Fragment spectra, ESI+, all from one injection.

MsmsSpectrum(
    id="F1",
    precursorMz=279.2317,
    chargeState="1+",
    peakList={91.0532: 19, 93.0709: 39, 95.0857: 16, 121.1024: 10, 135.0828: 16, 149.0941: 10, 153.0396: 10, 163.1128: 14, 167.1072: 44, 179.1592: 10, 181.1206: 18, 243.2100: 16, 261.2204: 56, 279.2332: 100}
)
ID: The ion is C18H31O2+. Eluted at 6.2 min.

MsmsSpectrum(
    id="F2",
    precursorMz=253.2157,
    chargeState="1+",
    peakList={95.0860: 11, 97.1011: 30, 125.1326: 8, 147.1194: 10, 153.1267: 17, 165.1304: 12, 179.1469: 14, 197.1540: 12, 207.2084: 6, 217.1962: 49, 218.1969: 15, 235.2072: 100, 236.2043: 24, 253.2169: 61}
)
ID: The ion is C16H29O2+. Possibly formed in the source. Eluted at 6.7 min.

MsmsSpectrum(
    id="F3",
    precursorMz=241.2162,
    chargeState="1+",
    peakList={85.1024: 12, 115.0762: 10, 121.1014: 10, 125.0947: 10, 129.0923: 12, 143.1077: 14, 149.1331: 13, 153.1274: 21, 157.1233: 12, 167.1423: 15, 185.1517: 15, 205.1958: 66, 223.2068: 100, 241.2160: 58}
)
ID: Assigned ions: 223.2068 C15H27O+, 205.1958 C15H25+, 167.1423 C11H19O+, 153.1274 C10H17O+. Likely formula C15H28O2 ([M+H]+, ion C15H29O2+). Eluted at 6.9 min.

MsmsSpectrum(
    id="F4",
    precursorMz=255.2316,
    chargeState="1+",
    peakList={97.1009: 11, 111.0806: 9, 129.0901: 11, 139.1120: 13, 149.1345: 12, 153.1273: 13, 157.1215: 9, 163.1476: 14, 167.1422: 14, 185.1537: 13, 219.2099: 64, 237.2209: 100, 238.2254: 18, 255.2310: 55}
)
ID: The ion is C16H31O2+. Eluted at 7.1 min.

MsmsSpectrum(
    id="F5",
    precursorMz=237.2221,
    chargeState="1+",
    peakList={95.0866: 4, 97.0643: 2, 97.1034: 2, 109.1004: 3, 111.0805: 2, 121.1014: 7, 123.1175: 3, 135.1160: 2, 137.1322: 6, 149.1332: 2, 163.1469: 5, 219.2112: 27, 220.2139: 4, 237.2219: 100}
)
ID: The ion is C16H29O+. Eluted at 7.2 min.

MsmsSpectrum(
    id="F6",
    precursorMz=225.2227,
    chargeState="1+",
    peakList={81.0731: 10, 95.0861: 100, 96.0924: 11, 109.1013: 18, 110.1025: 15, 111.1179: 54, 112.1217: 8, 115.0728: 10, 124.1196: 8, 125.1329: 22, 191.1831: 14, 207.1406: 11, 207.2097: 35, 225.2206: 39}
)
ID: Fragments: 207.2097 C15H27+, 125.1329 C9H17+, 111.1179 C8H15+, 109.1013 C8H13+, 95.0861 C7H11+. The ion is C15H29O+. Eluted at 7.3 min.

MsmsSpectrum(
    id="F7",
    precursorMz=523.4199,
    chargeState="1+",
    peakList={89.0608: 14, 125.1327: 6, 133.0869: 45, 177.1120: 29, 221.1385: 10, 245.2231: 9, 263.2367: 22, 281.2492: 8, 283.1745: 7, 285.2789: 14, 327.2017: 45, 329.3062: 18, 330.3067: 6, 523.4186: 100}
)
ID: Peaks explained: 327.2017 C14H31O8+, 263.2367 C18H31O+. Likely formula C28H58O8 ([M+H]+, ion C28H59O8+). Likely class: Organooxygen compounds. Eluted at 7.3 min.
Ranked candidates for C28H58O8 [M+H]+: CCCCCCCCCCCCCCOCCOCCOCCOCCOCCOCCOCCO (0.45) | other (0.55)

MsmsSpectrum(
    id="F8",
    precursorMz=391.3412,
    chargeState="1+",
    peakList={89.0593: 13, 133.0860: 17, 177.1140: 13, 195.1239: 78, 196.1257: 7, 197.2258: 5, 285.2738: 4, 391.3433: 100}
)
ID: Likely formula C22H46O5 ([M+H]+, ion C22H47O5+). Likely class: Organooxygen compounds. Eluted at 7.4 min.
Ranked candidates for C22H46O5 [M+H]+: 2-[2-[2-(2-tetradecoxyethoxy)ethoxy]ethoxy]ethanol, CCCCCCCCCCCCCCOCCOCCOCCOCCO (0.58) | other (0.42)

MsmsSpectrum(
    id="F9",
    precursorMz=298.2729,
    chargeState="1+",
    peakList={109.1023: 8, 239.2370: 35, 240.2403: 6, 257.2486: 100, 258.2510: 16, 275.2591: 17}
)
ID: The ion is C18H36NO2+. Eluted at 7.6 min.

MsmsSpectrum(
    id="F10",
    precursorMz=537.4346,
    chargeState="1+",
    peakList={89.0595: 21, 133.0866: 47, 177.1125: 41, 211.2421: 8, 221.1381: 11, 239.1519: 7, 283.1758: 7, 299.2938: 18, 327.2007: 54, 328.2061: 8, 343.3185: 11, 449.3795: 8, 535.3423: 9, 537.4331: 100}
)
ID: Likely formula C29H60O8 ([M+H]+, ion C29H61O8+). Likely class: Organooxygen compounds. Eluted at 7.7 min.
Ranked candidates for C29H60O8 [M+H]+: CCCCCCCCCCCCCCCOCCOCCOCCOCCOCCOCCOCCO (0.29) | other (0.71)

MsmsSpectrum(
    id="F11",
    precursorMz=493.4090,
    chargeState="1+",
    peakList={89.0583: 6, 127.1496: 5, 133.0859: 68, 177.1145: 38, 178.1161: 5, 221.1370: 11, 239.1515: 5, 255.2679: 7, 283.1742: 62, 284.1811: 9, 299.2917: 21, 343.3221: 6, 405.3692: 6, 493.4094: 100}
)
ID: Likely formula C27H56O7 ([M+H]+, ion C27H57O7+). Eluted at 7.7 min.
Ranked candidates for C27H56O7 [M+H]+: CCCCCCCCCCCCCCCOCCOCCOCCOCCOCCOCCO (0.45) | CC(C)CCCC(C)CCCC(C)CCOCCOCCOCCOCCOCCOCCO (0.04) | other (0.51)

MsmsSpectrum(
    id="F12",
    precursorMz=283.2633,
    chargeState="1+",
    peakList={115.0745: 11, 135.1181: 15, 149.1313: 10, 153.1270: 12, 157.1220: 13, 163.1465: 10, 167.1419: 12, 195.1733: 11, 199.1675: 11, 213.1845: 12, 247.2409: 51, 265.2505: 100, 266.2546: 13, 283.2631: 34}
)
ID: The ion is C18H35O2+. Eluted at 7.8 min.

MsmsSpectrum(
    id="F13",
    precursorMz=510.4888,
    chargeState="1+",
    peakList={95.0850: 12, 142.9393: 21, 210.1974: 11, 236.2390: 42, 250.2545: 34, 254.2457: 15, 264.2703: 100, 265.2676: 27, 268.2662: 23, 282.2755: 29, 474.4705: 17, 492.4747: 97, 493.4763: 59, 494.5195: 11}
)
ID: ceramide; Cer 32:1;O2; C32H63NO3; [M+H]+. Eluted at 9.3 min.

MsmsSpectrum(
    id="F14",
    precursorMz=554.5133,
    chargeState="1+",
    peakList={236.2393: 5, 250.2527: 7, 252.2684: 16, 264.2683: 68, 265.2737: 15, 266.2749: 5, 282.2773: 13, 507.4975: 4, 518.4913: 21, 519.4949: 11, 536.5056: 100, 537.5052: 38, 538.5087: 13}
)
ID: Likely formula C34H67NO4 ([M+H]+, ion C34H68NO4+). Eluted at 9.5 min.

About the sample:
Source: Homo sapiens
MS platform: maXis
Study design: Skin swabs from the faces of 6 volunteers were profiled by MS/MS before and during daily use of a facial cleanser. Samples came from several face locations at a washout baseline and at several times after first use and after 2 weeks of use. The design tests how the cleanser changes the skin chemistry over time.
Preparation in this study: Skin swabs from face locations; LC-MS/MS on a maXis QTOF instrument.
Treatment: Colgate facial cleanser
Material: facial skin swab
Time: day 14, 0 hours after use
Study: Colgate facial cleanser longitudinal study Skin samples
